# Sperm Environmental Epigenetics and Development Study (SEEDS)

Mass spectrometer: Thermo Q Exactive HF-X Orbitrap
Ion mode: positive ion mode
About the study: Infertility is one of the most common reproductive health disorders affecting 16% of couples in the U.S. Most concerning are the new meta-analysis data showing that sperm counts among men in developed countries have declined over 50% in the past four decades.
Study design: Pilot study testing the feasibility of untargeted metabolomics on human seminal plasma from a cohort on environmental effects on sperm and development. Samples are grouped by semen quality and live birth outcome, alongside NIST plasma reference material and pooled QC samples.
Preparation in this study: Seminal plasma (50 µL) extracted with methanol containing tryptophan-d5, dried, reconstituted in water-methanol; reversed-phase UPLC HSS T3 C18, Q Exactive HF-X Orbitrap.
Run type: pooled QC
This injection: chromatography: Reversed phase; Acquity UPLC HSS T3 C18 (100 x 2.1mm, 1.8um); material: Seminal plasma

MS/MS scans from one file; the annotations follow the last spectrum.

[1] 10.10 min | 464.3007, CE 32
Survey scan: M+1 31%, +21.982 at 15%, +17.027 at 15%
81.0701:6[C6H9+] 99.0806:2[C6H11O+] 119.0728:3[C8H9N+•] 165.0783:5[C9H11NO2+•] 176.1444:2[C12H18N+] 221.1411:2 222.1486:6[C13H20NO2+] 233.1418:3[C14H19NO2+•] 297.1201:3[C14H19NO6+•] 302.2123:4[C19H28NO2+ (loss of C7H14O4)] 348.2171:22[C20H30NO4+ (loss of C6H12O2)] 418.3113:3 446.2906:4[C26H40NO5+ (loss of H2O)] 464.3036:100[C26H42NO6+ precursor]
[2] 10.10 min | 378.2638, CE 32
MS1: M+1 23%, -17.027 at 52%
107.0733:7[C7H9N+•] 108.0808:2[C7H10N+] 120.0808:2[C8H10N+] 138.0916:8[C8H12NO+] 150.0917:6[C9H12NO+] 151.0992:18[C9H13NO+•] 151.1246:1 152.1068:6[C9H14NO+] 176.1073:2[C11H14NO+] 251.1915:1 278.1060:2 278.1752:31[C16H24NO3+ (loss of C6H12O)] 360.2468:3 378.2649:100[C22H36NO4+ precursor]
[3] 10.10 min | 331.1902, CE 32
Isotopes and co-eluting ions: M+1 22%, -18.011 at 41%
81.0699:17[C6H9+] 131.0859:16[C10H11+] 145.1013:13[C11H13+ (loss of C9H14O4)] 155.0858:14[C12H11+ (loss of C8H16O4)] 159.1150:16 173.0956:20[C12H13O+ (loss of C8H14O3)] 201.1276:17[C14H17O+ (loss of C6H10O3)] 217.1231:15[C14H17O2+ (loss of C6H10O2)] 219.1434:14 267.1767:14 285.1856:23[C19H25O2+ (loss of CH2O2)] 295.1689:34[C20H23O2+ (loss of 2 H2O)] 313.1794:58[C20H25O3+ (loss of H2O)] 331.1910:100[C20H27O4+ precursor]
[4] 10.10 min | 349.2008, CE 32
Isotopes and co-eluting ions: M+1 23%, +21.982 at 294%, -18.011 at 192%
81.0698:25[C6H9+] 119.0855:27[C9H11+] 131.0863:24[C10H11+] 143.0852:25[C11H11+] 145.1010:32[C11H13+] 183.1171:26[C14H15+ (loss of C6H14O5)] 201.1275:31[C14H17O+ (loss of C6H12O4)] 259.1678:27 261.1851:45[C17H25O2+ (loss of C3H4O3)] 295.1683:58 299.2018:42 313.1795:100[C20H25O3+ (loss of 2 H2O)] 317.2119:38 331.1890:81
[5] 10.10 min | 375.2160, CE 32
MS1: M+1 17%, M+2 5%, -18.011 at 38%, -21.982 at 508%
85.0649:6[C5H9O+] 109.0653:3[C7H9O+] 113.0602:4[C6H9O2+] 117.0695:5[C9H9+] 135.0812:3[C9H11O+] 159.0815:4[C11H11O+] 169.1026:4 173.0968:3[C12H13O+] 199.1130:4 211.1134:4 321.1865:5 339.1944:10 357.2070:16[C22H29O4+ (loss of H2O)] 375.2155:100[C22H31O5+ precursor]
[6] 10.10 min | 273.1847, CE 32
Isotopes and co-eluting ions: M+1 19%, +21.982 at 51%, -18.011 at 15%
113.0961:6[C7H13O+ (loss of C11H12O)] 129.0701:11[C10H9+ (loss of C8H16O2)] 131.0857:10[C10H11+ (loss of C8H14O2)] 145.1013:11[C11H13+ (loss of C7H12O2)] 155.0856:22[C12H11+ (loss of C6H14O2)] 157.1016:8[C12H13+ (loss of C6H12O2)] 171.1165:15[C13H15+ (loss of C5H10O2)] 181.1010:7 183.1170:14[C14H15+ (loss of C4H10O2)] 199.1117:7[C14H15O+ (loss of C4H10O)] 211.1491:7[C16H19+ (loss of C2H6O2)] 237.1639:8[C18H21+ (loss of 2 H2O)] 255.1740:19[C18H23O+ (loss of H2O)] 273.1845:100[C18H25O2+ precursor]
[7] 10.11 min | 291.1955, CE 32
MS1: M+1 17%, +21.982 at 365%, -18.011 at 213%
81.0701:13[C6H9+] 93.0705:14[C7H9+ (loss of C11H18O3)] 109.0649:22[C7H9O+ (loss of C11H18O2)] 109.1019:14[C8H13+ (loss of C10H14O3)] 119.0867:16 131.0862:20[C10H11+ (loss of C8H16O3)] 145.1022:19[C11H13+ (loss of C7H14O3)] 159.1176:14[C12H15+ (loss of C6H12O3)] 171.1175:13[C13H15+ (loss of C5H12O3)] 218.8673:54 219.1385:20[C14H19O2+ (loss of C4H8O)] 220.8849:23 255.1773:27 273.1857:100[C18H25O2+ (loss of H2O)]
[8] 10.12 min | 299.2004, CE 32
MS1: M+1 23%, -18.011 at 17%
129.0699:5[C10H9+ (loss of C10H18O2)] 131.0853:5[C10H11+ (loss of C10H16O2)] 143.0854:7[C11H11+ (loss of C9H16O2)] 145.1010:5[C11H13+ (loss of C9H14O2)] 157.1009:7[C12H13+ (loss of C8H14O2)] 169.1010:6[C13H13+ (loss of C7H14O2)] 171.1165:10[C13H15+ (loss of C7H12O2)] 183.1165:6[C14H15+ (loss of C6H12O2)] 185.1325:7[C14H17+ (loss of C6H10O2)] 197.1323:5[C15H17+ (loss of C5H10O2)] 239.1843:6 263.1800:7[C20H23+ (loss of 2 H2O)] 281.1896:17[C20H25O+ (loss of H2O)] 299.2002:100[C20H27O2+ precursor]
[9] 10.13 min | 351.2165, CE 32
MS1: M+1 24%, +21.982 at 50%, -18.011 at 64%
81.0700:31[C6H9+] 93.0699:24[C7H9+] 119.0854:25[C9H11+] 131.0852:33[C10H11+] 143.0857:23[C11H11+] 145.1019:28[C11H13+] 257.1517:28 263.2009:27[C17H27O2+ (loss of C3H4O3)] 273.1854:26[C18H25O2+ (loss of C2H6O3)] 287.2014:26[C19H27O2+ (loss of CH2O2 + H2O)] 297.1847:89[C20H25O2+ (loss of 3 H2O)] 315.1952:100[C20H27O3+ (loss of 2 H2O)] 333.2065:77[C20H29O4+ (loss of H2O)] 351.2161:40[C20H31O5+ precursor]
[10] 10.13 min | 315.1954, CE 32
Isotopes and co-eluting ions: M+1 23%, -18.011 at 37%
129.0697:8[C10H9+ (loss of C10H18O3)] 143.0855:11[C11H11+ (loss of C9H16O3)] 145.1007:9[C11H13+ (loss of C9H14O3)] 155.0860:9[C12H11+ (loss of C8H16O3)] 157.1012:8[C12H13+ (loss of C8H14O3)] 159.0802:13[C11H11O+ (loss of C9H16O2)] 169.1012:11[C13H13+ (loss of C7H14O3)] 171.1167:9[C13H15+ (loss of C7H12O3)] 199.1116:15[C14H15O+ (loss of C6H12O2)] 239.1440:10[C17H19O+ (loss of C3H8O2)] 257.1534:29[C17H21O2+ (loss of C3H6O)] 279.1738:13[C20H23O+ (loss of 2 H2O)] 297.1844:57[C20H25O2+ (loss of H2O)] 315.1952:100[C20H27O3+ precursor]
[11] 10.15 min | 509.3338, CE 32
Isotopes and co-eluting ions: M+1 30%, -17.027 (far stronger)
70.0652:30[C4H8N+] 72.0806:6[C4H10N+] 98.0964:9[C6H12N+] 112.0872:13[C5H10N3+] 114.1024:21[C5H12N3+] 157.1463:6 175.1179:13 263.1896:9 320.2562:21 412.2958:6[C25H38N3O2+ (loss of CH7NO4)] 430.3107:7 447.3327:58[C25H43N4O3+ (loss of CH2O3)] 491.3229:42[C26H43N4O5+ (loss of H2O)] 509.3354:100[C26H45N4O6+ precursor]
[12] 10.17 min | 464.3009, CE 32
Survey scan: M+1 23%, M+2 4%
81.0700:8[C6H9+] 99.0808:4[C6H11O+] 106.0650:2[C7H8N+] 119.0731:5[C8H9N+•] 132.0799:3[C9H10N+] 165.0790:6[C9H11NO2+•] 176.1431:2[C12H18N+] 221.1411:3 222.1499:4[C13H20NO2+] 233.1405:4[C14H19NO2+•] 302.2107:6[C19H28NO2+ (loss of C7H14O4)] 348.2175:32[C20H30NO4+ (loss of C6H12O2)] 446.2897:3[C26H40NO5+ (loss of H2O)] 464.3008:100[C26H42NO6+ precursor]

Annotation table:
1 (464.3007): Composition C26H42NO6+; not identified further.
2 (378.2638): Composition C22H36NO4+; not identified further.
3 (331.1902): Composition C20H27O4+; not identified further.
4 (349.2008): Composition C20H29O5+; not identified further. (p = 1.00)
5 (375.2160): Composition C22H31O5+; not identified further.
6 (273.1847): Composition C18H25O2+; not identified further.
7 (291.1955): Composition C18H27O3+; not identified further. (p = 1.00)
8 (299.2004): Composition C20H27O2+; not identified further. (p = 1.00)
9 (351.2165): Composition C20H31O5+; not identified further. (p = 1.00)
10 (315.1954): Composition C20H27O3+; not identified further.
11 (509.3338): Composition C26H45N4O6+; not identified further. This ion alone may not settle the call. (p = 0.93)
12 (464.3009): Composition C26H42NO6+; not identified further. (p = 0.97)
